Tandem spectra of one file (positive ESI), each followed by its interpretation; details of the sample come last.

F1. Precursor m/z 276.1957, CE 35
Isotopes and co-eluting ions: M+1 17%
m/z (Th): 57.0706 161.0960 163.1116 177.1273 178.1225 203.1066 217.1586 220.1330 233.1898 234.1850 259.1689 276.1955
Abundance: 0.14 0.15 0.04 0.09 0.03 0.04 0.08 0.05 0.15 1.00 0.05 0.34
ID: Ion formula C17H26NO2+; adduct and structure open. It comes off at 2 s.
Annotated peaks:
  m/z 276.1955 C17H26NO2+ precursor
  m/z 234.1850 C15H24NO+
  m/z 233.1898 C16H25O+
  m/z 220.1330 C13H18NO2+
  m/z 217.1586 C15H21O+
  m/z 177.1273 C12H17O+
  m/z 161.0960 C11H13O+
  m/z 57.0706 C4H9+
Structure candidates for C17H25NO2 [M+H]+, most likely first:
  CC(C)(C)c1cc(C2CC(=O)N2)cc(C(C)(C)C)c1O (in silico) (0.10)
  3-(3,5-ditert-butyl-2-hydroxyphenyl)prop-2-enamide, CC(C)(C)c1cc(C=CC(N)=O)c(O)c(C(C)(C)C)c1 (0.03)
  none of these (0.87)

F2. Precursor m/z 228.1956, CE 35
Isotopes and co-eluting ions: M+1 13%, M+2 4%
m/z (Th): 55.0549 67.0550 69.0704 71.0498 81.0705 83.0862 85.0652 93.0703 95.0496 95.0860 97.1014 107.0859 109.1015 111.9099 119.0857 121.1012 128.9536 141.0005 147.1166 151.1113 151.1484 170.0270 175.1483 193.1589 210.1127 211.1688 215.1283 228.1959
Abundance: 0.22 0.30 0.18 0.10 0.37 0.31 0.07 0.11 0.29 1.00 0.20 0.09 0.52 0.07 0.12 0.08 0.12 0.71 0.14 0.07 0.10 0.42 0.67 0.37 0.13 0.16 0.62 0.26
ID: Ion formula C13H26NO2+; adduct and structure open. It comes off at 7 s.
Annotated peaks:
  m/z 228.1959 C13H26NO2+ precursor
  m/z 211.1688 C13H23O2+
  m/z 193.1589 C13H21O+
  m/z 175.1483 C13H19+
  m/z 151.1484 C11H19+
  m/z 151.1113 C10H15O+
  m/z 147.1166 C11H15+
  m/z 121.1012 C9H13+
  m/z 119.0857 C9H11+
  m/z 109.1015 C8H13+
  m/z 107.0859 C8H11+
  m/z 97.1014 C7H13+
  m/z 95.0860 C7H11+
  m/z 95.0496 C6H7O+
  m/z 93.0703 C7H9+
  m/z 85.0652 C5H9O+
  m/z 83.0862 C6H11+
  m/z 81.0705 C6H9+
  m/z 71.0498 C4H7O+
  m/z 69.0704 C5H9+
  m/z 67.0550 C5H7+
  m/z 55.0549 C4H7+

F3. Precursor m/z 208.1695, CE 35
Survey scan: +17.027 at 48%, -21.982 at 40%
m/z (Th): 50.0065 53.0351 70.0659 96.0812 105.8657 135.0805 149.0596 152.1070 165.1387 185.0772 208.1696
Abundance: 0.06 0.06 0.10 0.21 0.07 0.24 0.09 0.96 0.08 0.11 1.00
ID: Ion formula C13H22NO+; adduct and structure open. It comes off at 10 s.
Annotated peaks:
  m/z 208.1696 C13H22NO+ precursor
  m/z 152.1070 C9H14NO+
  m/z 135.0805 C9H11O+
  m/z 96.0812 C6H10N+
  m/z 70.0659 C4H8N+
Structure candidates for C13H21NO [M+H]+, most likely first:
  4-[2-(tert-butylamino)ethyl]-2-methylphenol, Cc1cc(CCNC(C)(C)C)ccc1O (0.13)
  4-[3-(tert-butylamino)propyl]phenol, CC(C)(C)NCCCc1ccc(O)cc1 (0.06)
  none of these (0.81)

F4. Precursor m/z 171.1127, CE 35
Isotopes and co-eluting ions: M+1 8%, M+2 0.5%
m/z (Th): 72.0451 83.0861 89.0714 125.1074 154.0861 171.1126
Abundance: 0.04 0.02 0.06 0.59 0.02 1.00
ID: Likely formula C8H14N2O2 ([M+H]+, ion C8H15N2O2+). It comes off at 14 s.
Annotated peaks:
  m/z 171.1126 C8H15N2O2+ precursor
  m/z 125.1074 C7H13N2+
  m/z 89.0714 C3H9N2O+
  m/z 72.0451 C3H6NO+

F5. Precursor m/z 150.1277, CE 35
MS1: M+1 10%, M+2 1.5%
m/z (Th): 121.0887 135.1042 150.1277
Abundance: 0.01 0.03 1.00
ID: Ion formula C10H16N+; adduct and structure open. It comes off at 15 s.
Annotated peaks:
  m/z 150.1277 C10H16N+ precursor
  m/z 135.1042 C9H13N+•
  m/z 121.0887 C8H11N+•

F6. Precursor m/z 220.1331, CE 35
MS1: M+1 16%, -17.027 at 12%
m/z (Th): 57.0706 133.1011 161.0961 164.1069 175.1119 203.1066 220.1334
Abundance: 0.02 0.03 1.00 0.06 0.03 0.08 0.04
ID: Ion formula C13H18NO2+; adduct and structure open. It comes off at 19 s.
Annotated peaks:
  m/z 220.1334 C13H18NO2+ precursor
  m/z 203.1066 C13H15O2+
  m/z 164.1069 C10H14NO+
  m/z 161.0961 C11H13O+

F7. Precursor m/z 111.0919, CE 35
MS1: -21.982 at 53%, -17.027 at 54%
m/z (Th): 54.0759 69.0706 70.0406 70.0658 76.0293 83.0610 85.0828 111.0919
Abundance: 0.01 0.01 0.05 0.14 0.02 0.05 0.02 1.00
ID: Ion formula C6H11N2+; adduct and structure open. It comes off at 19 s.
Annotated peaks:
  m/z 111.0919 C6H11N2+ precursor
  m/z 83.0610 C4H7N2+
  m/z 70.0658 C4H8N+
  m/z 69.0706 C5H9+

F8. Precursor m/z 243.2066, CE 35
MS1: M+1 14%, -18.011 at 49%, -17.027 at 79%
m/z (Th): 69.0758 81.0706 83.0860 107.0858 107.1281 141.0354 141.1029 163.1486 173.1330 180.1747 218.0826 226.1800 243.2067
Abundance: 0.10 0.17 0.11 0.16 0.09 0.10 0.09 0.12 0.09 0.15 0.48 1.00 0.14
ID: Ion formula C13H27N2O2+; adduct and structure open. It comes off at 24 s.
Annotated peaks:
  m/z 243.2067 C13H27N2O2+ precursor
  m/z 226.1800 C13H24NO2+
  m/z 180.1747 C12H22N+
  m/z 163.1486 C12H19+
  m/z 141.1029 C7H13N2O+
  m/z 107.0858 C8H11+
  m/z 83.0860 C6H11+
  m/z 81.0706 C6H9+

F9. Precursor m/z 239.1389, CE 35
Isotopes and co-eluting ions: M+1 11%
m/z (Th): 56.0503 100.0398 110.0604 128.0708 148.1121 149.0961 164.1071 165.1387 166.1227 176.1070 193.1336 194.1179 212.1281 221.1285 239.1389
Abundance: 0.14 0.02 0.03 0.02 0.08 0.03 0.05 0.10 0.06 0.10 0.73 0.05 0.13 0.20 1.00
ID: Ion formula C12H19N2O3+; adduct and structure open. Class: Carboxylic acids and derivatives. It comes off at 27 s.
Annotated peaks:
  m/z 239.1389 C12H19N2O3+ precursor
  m/z 221.1285 C12H17N2O2+
  m/z 212.1281 C11H18NO3+
  m/z 194.1179 C11H16NO2+
  m/z 193.1336 C11H17N2O+
  m/z 176.1070 C11H14NO+
  m/z 166.1227 C10H16NO+
  m/z 165.1387 C10H17N2+
  m/z 164.1071 C10H14NO+
  m/z 148.1121 C10H14N+
  m/z 110.0604 C6H8NO+
  m/z 56.0503 C3H6N+

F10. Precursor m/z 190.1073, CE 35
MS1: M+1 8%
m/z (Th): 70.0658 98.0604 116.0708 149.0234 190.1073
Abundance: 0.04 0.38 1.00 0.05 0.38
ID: Ion formula C8H16NO4+; adduct and structure open. It comes off at 29 s.
Annotated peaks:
  m/z 190.1073 C8H16NO4+ precursor
  m/z 116.0708 C5H10NO2+
  m/z 98.0604 C5H8NO+
  m/z 70.0658 C4H8N+

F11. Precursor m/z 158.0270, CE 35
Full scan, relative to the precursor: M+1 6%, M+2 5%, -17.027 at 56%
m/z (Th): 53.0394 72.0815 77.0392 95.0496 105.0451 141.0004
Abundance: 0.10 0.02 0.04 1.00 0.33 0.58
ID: Ion formula C6H8NO2S+; adduct and structure open. It comes off at 32 s.
Annotated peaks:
  m/z 141.0004 C6H5O2S+
  m/z 95.0496 C6H7O+
  m/z 77.0392 C6H5+
  m/z 53.0394 C4H5+

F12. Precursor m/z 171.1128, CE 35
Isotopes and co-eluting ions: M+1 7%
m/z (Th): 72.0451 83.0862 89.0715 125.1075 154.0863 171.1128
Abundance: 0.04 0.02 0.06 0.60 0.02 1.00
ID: Likely formula C8H14N2O2 ([M+H]+, ion C8H15N2O2+). Class: Carboxylic acids and derivatives. It comes off at 37 s.
Annotated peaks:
  m/z 171.1128 C8H15N2O2+ precursor
  m/z 125.1075 C7H13N2+
  m/z 89.0715 C3H9N2O+
  m/z 72.0451 C3H6NO+

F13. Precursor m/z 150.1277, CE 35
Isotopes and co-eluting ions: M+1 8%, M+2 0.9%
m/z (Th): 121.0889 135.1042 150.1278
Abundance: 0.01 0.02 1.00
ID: Ion formula C10H16N+; adduct and structure open. It comes off at 38 s.
Annotated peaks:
  m/z 150.1278 C10H16N+ precursor
  m/z 135.1042 C9H13N+•
  m/z 121.0889 C8H11N+•

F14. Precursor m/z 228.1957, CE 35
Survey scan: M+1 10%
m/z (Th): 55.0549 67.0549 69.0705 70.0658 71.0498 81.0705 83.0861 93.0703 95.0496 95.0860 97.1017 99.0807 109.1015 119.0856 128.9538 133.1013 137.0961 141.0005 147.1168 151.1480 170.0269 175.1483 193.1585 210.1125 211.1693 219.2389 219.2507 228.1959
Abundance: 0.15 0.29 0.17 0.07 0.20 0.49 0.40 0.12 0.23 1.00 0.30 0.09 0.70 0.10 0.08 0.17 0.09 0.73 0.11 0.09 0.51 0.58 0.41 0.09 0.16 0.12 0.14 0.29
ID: Ion formula C13H26NO2+; adduct and structure open. It comes off at 42 s.
Annotated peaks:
  m/z 228.1959 C13H26NO2+ precursor
  m/z 211.1693 C13H23O2+
  m/z 193.1585 C13H21O+
  m/z 175.1483 C13H19+
  m/z 151.1480 C11H19+
  m/z 147.1168 C11H15+
  m/z 133.1013 C10H13+
  m/z 119.0856 C9H11+
  m/z 109.1015 C8H13+
  m/z 99.0807 C6H11O+
  m/z 97.1017 C7H13+
  m/z 95.0860 C7H11+
  m/z 95.0496 C6H7O+
  m/z 93.0703 C7H9+
  m/z 83.0861 C6H11+
  m/z 81.0705 C6H9+
  m/z 71.0498 C4H7O+
  m/z 70.0658 C4H8N+
  m/z 69.0705 C5H9+
  m/z 67.0549 C5H7+
  m/z 55.0549 C4H7+

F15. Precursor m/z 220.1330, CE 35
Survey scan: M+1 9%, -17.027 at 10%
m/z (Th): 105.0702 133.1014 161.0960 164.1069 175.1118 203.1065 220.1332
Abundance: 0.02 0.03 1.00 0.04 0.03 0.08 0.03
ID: Ion formula C13H18NO2+; adduct and structure open. It comes off at 43 s.
Annotated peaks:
  m/z 220.1332 C13H18NO2+ precursor
  m/z 203.1065 C13H15O2+
  m/z 164.1069 C10H14NO+
  m/z 161.0960 C11H13O+

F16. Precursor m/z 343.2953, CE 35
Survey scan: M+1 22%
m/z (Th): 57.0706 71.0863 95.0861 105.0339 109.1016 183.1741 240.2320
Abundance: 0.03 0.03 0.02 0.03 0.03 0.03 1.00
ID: Ion formula C19H39N2O3+; adduct and structure open. It comes off at 46 s.
Annotated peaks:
  m/z 240.2320 C15H30NO+

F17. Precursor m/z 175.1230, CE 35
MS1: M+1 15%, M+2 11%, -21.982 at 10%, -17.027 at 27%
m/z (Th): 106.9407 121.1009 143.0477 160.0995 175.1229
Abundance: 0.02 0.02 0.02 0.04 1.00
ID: Ion formula C11H15N2+; adduct and structure open. It comes off at 47 s.
Annotated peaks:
  m/z 175.1229 C11H15N2+ precursor
  m/z 160.0995 C10H12N2+•
  m/z 121.1009 C9H13+
Structure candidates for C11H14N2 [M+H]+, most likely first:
  CC1C=CC(CC2=NC(C)C=C2)=N1 (0.14)
  4,7-diethyl-1H-pyrrolo[3,2-c]pyridine, CCc1ncc(CC)c2[nH]ccc12 (0.04)
  2-ethyl-5,5-dimethylimidazo[1,2-a]pyridine, CCc1cn2c(n1)C=C=CC2(C)C (0.03)
  none of these (0.79)

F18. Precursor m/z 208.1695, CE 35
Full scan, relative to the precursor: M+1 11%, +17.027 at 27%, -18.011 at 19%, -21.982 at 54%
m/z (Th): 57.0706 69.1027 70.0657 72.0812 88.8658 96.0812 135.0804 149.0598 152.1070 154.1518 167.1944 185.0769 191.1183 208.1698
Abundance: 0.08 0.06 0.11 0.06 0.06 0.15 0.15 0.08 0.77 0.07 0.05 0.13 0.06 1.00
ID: Ion formula C13H22NO+; adduct and structure open. It comes off at 51 s.
Annotated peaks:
  m/z 208.1698 C13H22NO+ precursor
  m/z 152.1070 C9H14NO+
  m/z 135.0804 C9H11O+
  m/z 96.0812 C6H10N+
  m/z 72.0812 C4H10N+
  m/z 70.0657 C4H8N+
  m/z 57.0706 C4H9+
Structure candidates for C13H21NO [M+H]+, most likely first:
  4-[2-(tert-butylamino)ethyl]-2-methylphenol, Cc1cc(CCNC(C)(C)C)ccc1O (0.13)
  4-[3-(tert-butylamino)propyl]phenol, CC(C)(C)NCCCc1ccc(O)cc1 (0.06)
  none of these (0.81)

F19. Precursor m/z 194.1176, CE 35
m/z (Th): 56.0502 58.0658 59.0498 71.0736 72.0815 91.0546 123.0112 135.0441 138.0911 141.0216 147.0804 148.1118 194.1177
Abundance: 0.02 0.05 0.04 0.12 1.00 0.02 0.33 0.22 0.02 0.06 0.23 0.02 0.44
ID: Ion formula C11H16NO2+; adduct and structure open. It comes off at 53 s.
Annotated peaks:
  m/z 194.1177 C11H16NO2+ precursor
  m/z 147.0804 C10H11O+
  m/z 135.0441 C8H7O2+
  m/z 72.0815 C4H10N+
  m/z 58.0658 C3H8N+

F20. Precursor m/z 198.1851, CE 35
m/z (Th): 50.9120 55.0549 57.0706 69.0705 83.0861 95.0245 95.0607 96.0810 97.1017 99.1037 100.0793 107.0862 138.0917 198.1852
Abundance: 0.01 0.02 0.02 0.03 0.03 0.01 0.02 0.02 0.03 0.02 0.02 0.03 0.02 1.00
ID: Ion formula C12H24NO+; adduct and structure open. It comes off at 58 s.
Annotated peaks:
  m/z 198.1852 C12H24NO+ precursor
  m/z 107.0862 C8H11+
  m/z 97.1017 C7H13+
  m/z 96.0810 C6H10N+
  m/z 83.0861 C6H11+
  m/z 69.0705 C5H9+
  m/z 57.0706 C4H9+
  m/z 55.0549 C4H7+

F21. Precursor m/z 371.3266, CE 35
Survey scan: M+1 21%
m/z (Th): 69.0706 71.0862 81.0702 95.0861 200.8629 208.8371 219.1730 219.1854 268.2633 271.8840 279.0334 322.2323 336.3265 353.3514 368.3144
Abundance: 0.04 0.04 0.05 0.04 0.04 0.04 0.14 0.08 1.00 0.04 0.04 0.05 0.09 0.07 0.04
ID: Ion formula C21H43N2O3+; adduct and structure open. It comes off at 60 s.
Annotated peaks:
  m/z 268.2633 C17H34NO+
  m/z 95.0861 C7H11+
  m/z 81.0702 C6H9+
  m/z 71.0862 C5H11+
  m/z 69.0706 C5H9+

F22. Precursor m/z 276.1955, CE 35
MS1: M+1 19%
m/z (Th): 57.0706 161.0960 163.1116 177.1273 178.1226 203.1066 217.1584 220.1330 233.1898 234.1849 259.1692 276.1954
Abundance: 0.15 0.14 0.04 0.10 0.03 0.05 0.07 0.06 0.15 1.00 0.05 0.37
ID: Ion formula C17H26NO2+; adduct and structure open. It comes off at 61 s.
Annotated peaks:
  m/z 276.1954 C17H26NO2+ precursor
  m/z 259.1692 C17H23O2+
  m/z 234.1849 C15H24NO+
  m/z 233.1898 C16H25O+
  m/z 220.1330 C13H18NO2+
  m/z 217.1584 C15H21O+
  m/z 203.1066 C13H15O2+
  m/z 177.1273 C12H17O+
  m/z 161.0960 C11H13O+
  m/z 57.0706 C4H9+
Structure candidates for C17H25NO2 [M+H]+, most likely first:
  CC(C)(C)c1cc(C2CC(=O)N2)cc(C(C)(C)C)c1O (in silico) (0.10)
  3-(3,5-ditert-butyl-2-hydroxyphenyl)prop-2-enamide, CC(C)(C)c1cc(C=CC(N)=O)c(O)c(C(C)(C)C)c1 (0.03)
  none of these (0.87)

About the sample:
Instrument: Q Exactive
Material: marine particulate matter on filter
Setting: Puget Sound seawater, 8 m depth, summer
Latitude and longitude as deposited: 48.15 N, 123.01 W
Treatment: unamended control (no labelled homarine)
Method: HILIC positive mode DDA
Time: 0 hours
Title: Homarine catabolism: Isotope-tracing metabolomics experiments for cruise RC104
